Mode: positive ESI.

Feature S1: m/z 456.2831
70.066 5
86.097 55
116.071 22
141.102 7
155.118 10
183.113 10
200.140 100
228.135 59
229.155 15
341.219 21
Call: Ion C21H38N5O6+, likely [M+H]+ of C21H37N5O6; structure open. Estimated probability 1.00. tR 4.3 min.
Assigned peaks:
  70.066 C4H8N+
  86.097 C5H12N+
  116.071 C5H10NO2+
  141.102 C7H13N2O+
  155.118 C8H15N2O+
  183.113 C9H15N2O2+
  200.140 C9H18N3O2+
  228.135 C10H18N3O3+
  229.155 C11H21N2O3+
  341.219 C16H29N4O4+

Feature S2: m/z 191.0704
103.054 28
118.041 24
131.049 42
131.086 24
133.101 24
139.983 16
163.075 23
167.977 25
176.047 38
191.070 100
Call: Ion formula C11H11O3+; adduct and structure open. Estimated probability 1.00. tR 4.3 min.
Assigned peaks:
  103.054 C8H7+ (loss of C3H4O3)
  118.041 C8H6O+•
  131.049 C9H7O+ (loss of C2H4O2)
  163.075 C10H11O2+ (loss of CO)
  176.047 C10H8O3+•
  191.070 precursor

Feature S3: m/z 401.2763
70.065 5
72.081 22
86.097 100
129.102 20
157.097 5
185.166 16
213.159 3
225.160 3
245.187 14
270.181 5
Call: Ion C19H37N4O5+, likely [M+H]+ of C19H36N4O5; structure open. Class: Polypeptides. Estimated probability 0.96. tR 4.4 min.
Chance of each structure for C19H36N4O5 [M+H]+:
  0.09 CC(C)CC(NC(=O)C(CC(C)C)NC(=O)C(NC(=O)CN)C(C)C)C(=O)O (in silico)
  0.03 CCC(C)C(NC(=O)C(NC(=O)CN)C(C)C)C(=O)NC(CC(C)C)C(=O)O (in silico)
  0.88 other
Assigned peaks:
  70.065 C4H8N+
  72.081 C4H10N+
  86.097 C5H12N+
  129.102 C6H13N2O+
  157.097 C7H13N2O2+
  185.166 C10H21N2O+
  245.187 C12H25N2O3+
  270.181 C13H24N3O3+

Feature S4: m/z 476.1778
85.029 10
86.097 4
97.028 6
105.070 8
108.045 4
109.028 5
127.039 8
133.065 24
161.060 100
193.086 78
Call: Ion C20H30NO12+, likely [M+NH4]+ of C20H26O12; structure open. Class: Organooxygen compounds. Estimated probability 0.99. tR 4.3 min.
Chance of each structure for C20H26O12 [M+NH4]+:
  0.20 COc1cc(C=CCO)cc(OC)c1OC1OC(COC(=O)CC(=O)O)C(O)C(O)C1O (in silico)
  0.80 other
Assigned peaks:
  85.029 C4H5O2+
  97.028 C5H5O2+
  105.070 C8H9+
  109.028 C6H5O2+
  127.039 C6H7O3+
  133.065 C9H9O+
  161.060 C10H9O2+
  193.086 C11H13O3+

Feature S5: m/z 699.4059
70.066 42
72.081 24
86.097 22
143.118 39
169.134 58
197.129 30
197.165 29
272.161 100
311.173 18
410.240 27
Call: Ion C31H55N8O10+, likely [M+H]+ of C31H54N8O10; structure open. Class: Polypeptides. Estimated probability 0.93. tR 4.3 min.
Assigned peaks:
  70.066 C4H8N+
  72.081 C4H10N+
  86.097 C5H12N+
  143.118 C7H15N2O+
  169.134 C9H17N2O+
  197.129 C10H17N2O2+
  197.165 C11H21N2O+
  272.161 C12H22N3O4+

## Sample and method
Acquired on: Q Exactive
Study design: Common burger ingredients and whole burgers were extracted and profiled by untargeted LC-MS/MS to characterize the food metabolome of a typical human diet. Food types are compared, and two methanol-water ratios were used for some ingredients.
Run details: method: reverse phase C18, positive ESI, Q Exactive; material: Lettuce; extract: methanol-water 1:1
Title: Burger ingredients common human diet
Tags: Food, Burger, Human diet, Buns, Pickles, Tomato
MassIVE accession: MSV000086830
